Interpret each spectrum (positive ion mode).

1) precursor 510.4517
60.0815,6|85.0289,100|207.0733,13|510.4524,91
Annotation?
The ion is C31H60NO4+. Observed at 272 s.
Annotated peaks: 60.0815 = C3H10N+; 85.0289 = C4H5O2+; 510.4524 = precursor

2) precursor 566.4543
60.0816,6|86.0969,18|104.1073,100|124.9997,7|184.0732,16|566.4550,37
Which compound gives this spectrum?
The ion is C30H65NO6P+. Observed at 372 s.
Annotated peaks: 60.0816 = C3H10N+; 86.0969 = C5H12N+; 104.1073 = C5H14NO+; 124.9997 = C2H6O4P+; 184.0732 = C5H15NO4P+; 566.4550 = precursor

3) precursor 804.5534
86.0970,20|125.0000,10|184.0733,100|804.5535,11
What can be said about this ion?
PC 38:7, C46H78NO8P, [M+H]+; phosphatidylcholine by its class-specific fragments. Observed at 332 s.
Annotated peaks: 86.0970 = C5H12N+; 125.0000 = C2H6O4P+; 184.0733 = C5H15NO4P+; 804.5535 = precursor

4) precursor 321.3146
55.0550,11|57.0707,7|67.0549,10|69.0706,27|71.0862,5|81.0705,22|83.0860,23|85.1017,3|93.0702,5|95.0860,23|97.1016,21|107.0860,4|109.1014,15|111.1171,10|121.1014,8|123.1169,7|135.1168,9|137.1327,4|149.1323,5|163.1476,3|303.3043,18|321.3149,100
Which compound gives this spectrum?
The ion is C22H41O+. Observed at 293 s.
Annotated peaks: 55.0550 = C4H7+; 57.0707 = C4H9+; 67.0549 = C5H7+; 69.0706 = C5H9+; 71.0862 = C5H11+; 81.0705 = C6H9+; 83.0860 = C6H11+; 85.1017 = C6H13+; 93.0702 = C7H9+; 95.0860 = C7H11+; 97.1016 = C7H13+; 107.0860 = C8H11+; 109.1014 = C8H13+; 111.1171 = C8H15+; 121.1014 = C9H13+; 123.1169 = C9H15+ (loss of C13H26O); 135.1168 = C10H15+ (loss of C12H26O); 137.1327 = C10H17+ (loss of C12H24O); 149.1323 = C11H17+ (loss of C11H24O); 303.3043 = C22H39+ (loss of H2O); 321.3149 = precursor

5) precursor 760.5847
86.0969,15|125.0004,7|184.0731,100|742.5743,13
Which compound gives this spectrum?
Level 3: PC 34:1 | C42H82NO8P | [M+H]+. Observed at 386 s.
Annotated peaks: 86.0969 = C5H12N+; 125.0004 = C2H6O4P+; 184.0731 = C5H15NO4P+; 742.5743 = C42H81NO7P+ (loss of H2O)

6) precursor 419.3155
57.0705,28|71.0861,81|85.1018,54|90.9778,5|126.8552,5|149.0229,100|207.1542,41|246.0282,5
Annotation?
The ion is C26H43O4+. This ion alone may not settle the call. Observed at 253 s.
Annotated peaks: 57.0705 = C4H9+; 71.0861 = C5H11+; 85.1018 = C6H13+; 149.0229 = C8H5O3+

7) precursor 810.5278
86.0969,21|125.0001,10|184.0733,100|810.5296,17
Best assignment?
The ion is C44H77NO10P+. Class: Glycerophospholipids. Observed at 242 s.
Annotated peaks: 86.0969 = C5H12N+; 125.0001 = C2H6O4P+; 184.0733 = C5H15NO4P+; 810.5296 = precursor
Ranked candidates: CCCCCC=CCC1C=CC(=O)C1=CC1OC1CCCC(=O)OC(COC(=O)CCCCCCCCCCCCCCC)COP(=O)(O)OCC[N+](C)(C)C as [M]+ (9%); CCC=CCC=CC=CC(O)CCCCCCCC(=O)OCC(COP(=O)(O)OCC[N+](C)(C)C)OC(=O)CCCCCCCCc1oc(CCC)c(C)c1C as [M+H]+ (5%); CCC=CCC=CC=CC(O)CCCCCCCC(=O)OC(COC(=O)CCCCCCCCc1oc(CCC)c(C)c1C)COP(=O)(O)OCC[N+](C)(C)C as [M+H]+ (4%); CCC=CCC(O)C=CC=CCCCCCCCC(=O)OCC(COP(=O)(O)OCC[N+](C)(C)C)OC(=O)CCCCCCCCc1oc(CCC)c(C)c1C as [M+H]+ (3%); none of these (79%)

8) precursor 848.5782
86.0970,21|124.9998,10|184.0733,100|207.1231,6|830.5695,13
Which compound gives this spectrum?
C48H83NO9P+; most likely C48H82NO9P as [M+H]+. No structure assigned. Observed at 329 s.
Annotated peaks: 86.0970 = C5H12N+; 124.9998 = C2H6O4P+; 184.0733 = C5H15NO4P+; 207.1231 = C9H19O5+; 830.5695 = C48H81NO8P+ (loss of H2O)

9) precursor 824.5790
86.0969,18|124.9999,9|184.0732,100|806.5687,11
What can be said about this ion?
Lipid PC 38:5;O (C46H82NO9P, [M+H]+); chains and positions are not fixed. Observed at 358 s.
Annotated peaks: 86.0969 = C5H12N+; 124.9999 = C2H6O4P+; 184.0732 = C5H15NO4P+; 806.5687 = C46H81NO8P+ (loss of H2O)

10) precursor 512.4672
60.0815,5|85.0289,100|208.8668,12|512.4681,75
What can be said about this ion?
The ion is C31H62NO4+. Observed at 387 s.
Annotated peaks: 60.0815 = C3H10N+; 85.0289 = C4H5O2+; 512.4681 = precursor

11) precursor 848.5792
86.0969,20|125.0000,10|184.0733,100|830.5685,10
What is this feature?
C48H83NO9P+; most likely C48H82NO9P as [M+H]+. No structure assigned. Observed at 379 s.
Annotated peaks: 86.0969 = C5H12N+; 125.0000 = C2H6O4P+; 184.0733 = C5H15NO4P+; 830.5685 = C48H81NO8P+ (loss of H2O)

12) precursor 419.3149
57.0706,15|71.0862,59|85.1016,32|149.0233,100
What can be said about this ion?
Best formula C26H42O4 as [M+H]+; not identified further. Observed at 291 s.
Annotated peaks: 57.0706 = C4H9+; 71.0862 = C5H11+; 85.1016 = C6H13+; 149.0233 = C8H5O3+

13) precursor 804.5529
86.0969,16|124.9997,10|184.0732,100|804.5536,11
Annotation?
C46H79NO8P+; most likely C46H78NO8P as [M+H]+. No structure assigned. Observed at 370 s.
Annotated peaks: 86.0969 = C5H12N+; 124.9997 = C2H6O4P+; 184.0732 = C5H15NO4P+; 804.5536 = precursor

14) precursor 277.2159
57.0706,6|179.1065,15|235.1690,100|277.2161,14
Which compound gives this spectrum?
C18H29O2+; most likely C18H28O2 as [M+H]+. No structure assigned. Observed at 258 s.
Annotated peaks: 57.0706 = C4H9+; 179.1065 = C11H15O2+ (loss of C7H14); 235.1690 = C15H23O2+ (loss of C3H6); 277.2161 = precursor

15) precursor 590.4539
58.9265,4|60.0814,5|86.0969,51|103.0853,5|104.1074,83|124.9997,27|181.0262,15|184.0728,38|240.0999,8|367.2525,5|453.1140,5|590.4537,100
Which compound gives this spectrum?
The ion is C32H65NO6P+. Observed at 346 s.
Annotated peaks: 60.0814 = C3H10N+; 86.0969 = C5H12N+; 104.1074 = C5H14NO+; 124.9997 = C2H6O4P+; 181.0262 = C5H10O5P+; 240.0999 = C8H19NO5P+; 590.4537 = precursor

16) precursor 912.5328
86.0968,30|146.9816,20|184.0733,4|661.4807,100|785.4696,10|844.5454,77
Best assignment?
No confident match or formula. Observed at 291 s.

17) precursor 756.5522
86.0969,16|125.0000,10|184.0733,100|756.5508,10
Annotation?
Lipid PC 34:3 (C42H78NO8P, [M+H]+); chains and positions are not fixed. Observed at 297 s.
Annotated peaks: 86.0969 = C5H12N+; 125.0000 = C2H6O4P+; 184.0733 = C5H15NO4P+; 756.5508 = precursor

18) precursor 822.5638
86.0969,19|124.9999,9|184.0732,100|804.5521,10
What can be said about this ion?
C46H81NO9P+; most likely C46H80NO9P as [M+H]+. No structure assigned. Class: Glycerophospholipids. Observed at 283 s.
Annotated peaks: 86.0969 = C5H12N+; 124.9999 = C2H6O4P+; 184.0732 = C5H15NO4P+

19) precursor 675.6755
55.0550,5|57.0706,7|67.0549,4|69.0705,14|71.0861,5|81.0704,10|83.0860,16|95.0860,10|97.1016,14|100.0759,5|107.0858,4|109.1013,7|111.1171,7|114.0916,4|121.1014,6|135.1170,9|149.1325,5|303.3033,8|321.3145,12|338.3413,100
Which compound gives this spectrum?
The ion is C44H87N2O2+. Class: Fatty Acyls. Observed at 291 s.
Annotated peaks: 55.0550 = C4H7+; 57.0706 = C4H9+; 67.0549 = C5H7+; 69.0705 = C5H9+; 71.0861 = C5H11+; 81.0704 = C6H9+; 83.0860 = C6H11+; 95.0860 = C7H11+; 97.1016 = C7H13+; 100.0759 = C5H10NO+; 107.0858 = C8H11+; 109.1013 = C8H13+; 111.1171 = C8H15+; 114.0916 = C6H12NO+; 121.1014 = C9H13+; 135.1170 = C10H15+; 149.1325 = C11H17+; 338.3413 = C22H44NO+

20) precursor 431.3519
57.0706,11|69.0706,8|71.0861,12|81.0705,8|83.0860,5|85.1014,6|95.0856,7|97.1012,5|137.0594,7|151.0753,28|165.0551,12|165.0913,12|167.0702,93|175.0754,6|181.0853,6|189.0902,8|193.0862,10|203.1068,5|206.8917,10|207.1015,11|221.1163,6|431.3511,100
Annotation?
The ion is C28H47O3+. Observed at 384 s.
Annotated peaks: 57.0706 = C4H9+; 69.0706 = C5H9+; 71.0861 = C5H11+; 81.0705 = C6H9+; 83.0860 = C6H11+; 85.1014 = C6H13+; 95.0856 = C7H11+; 97.1012 = C7H13+; 137.0594 = C8H9O2+; 151.0753 = C9H11O2+; 165.0551 = C9H9O3+; 165.0913 = C10H13O2+; 167.0702 = C9H11O3+; 175.0754 = C11H11O2+; 193.0862 = C11H13O3+; 203.1068 = C13H15O2+; 207.1015 = C12H15O3+; 431.3511 = precursor

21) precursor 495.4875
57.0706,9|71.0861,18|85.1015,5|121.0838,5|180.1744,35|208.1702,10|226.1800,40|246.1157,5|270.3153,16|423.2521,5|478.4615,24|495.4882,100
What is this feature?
Ion formula probably C31H63N2O2+. Observed at 311 s.
Annotated peaks: 57.0706 = C4H9+; 71.0861 = C5H11+; 85.1015 = C6H13+; 180.1744 = C12H22N+; 208.1702 = C13H22NO+; 226.1800 = C13H24NO2+; 270.3153 = C18H40N+; 478.4615 = C31H60NO2+ (loss of NH3); 495.4882 = precursor

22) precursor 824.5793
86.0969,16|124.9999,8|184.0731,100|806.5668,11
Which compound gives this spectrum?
Lipid PC 38:5;O (C46H82NO9P, [M+H]+); chains and positions are not fixed. Observed at 391 s.
Annotated peaks: 86.0969 = C5H12N+; 124.9999 = C2H6O4P+; 184.0731 = C5H15NO4P+

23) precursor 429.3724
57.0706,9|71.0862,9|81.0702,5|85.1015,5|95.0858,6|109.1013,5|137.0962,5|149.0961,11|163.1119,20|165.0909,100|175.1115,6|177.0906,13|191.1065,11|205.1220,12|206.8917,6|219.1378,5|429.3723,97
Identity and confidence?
The ion is C29H49O2+. Class: Prenol lipids. Observed at 375 s.
Annotated peaks: 57.0706 = C4H9+; 71.0862 = C5H11+; 81.0702 = C6H9+; 85.1015 = C6H13+; 95.0858 = C7H11+; 109.1013 = C8H13+; 137.0962 = C9H13O+; 149.0961 = C10H13O+; 163.1119 = C11H15O+; 165.0909 = C10H13O2+; 175.1115 = C12H15O+; 177.0906 = C11H13O2+; 191.1065 = C12H15O2+; 205.1220 = C13H17O2+; 219.1378 = C14H19O2+; 429.3723 = precursor
Ranked candidates for C29H48O2 [M+H]+: Cc1c(C)c2c(c(C)c1O)CCC(C)(C=CCC(C)CCCC(C)CCCC(C)C)O2 (26%); none of these (74%)

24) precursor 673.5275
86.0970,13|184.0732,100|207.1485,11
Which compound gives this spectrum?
sphingomyelin; SM 32:2;O2; C37H73N2O6P; [M+H]+. Observed at 380 s.
Annotated peaks: 86.0970 = C5H12N+; 184.0732 = C5H15NO4P+

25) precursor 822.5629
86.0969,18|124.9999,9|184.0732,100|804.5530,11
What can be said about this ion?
C46H81NO9P+; most likely C46H80NO9P as [M+H]+. No structure assigned. Class: Glycerophospholipids. Observed at 310 s.
Annotated peaks: 86.0969 = C5H12N+; 124.9999 = C2H6O4P+; 184.0732 = C5H15NO4P+; 804.5530 = C46H79NO8P+ (loss of H2O)

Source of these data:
Species: Homo sapiens
Acquired on: Q-Exactive HF
Treatment: after mindfulness training
Time: after training
Project: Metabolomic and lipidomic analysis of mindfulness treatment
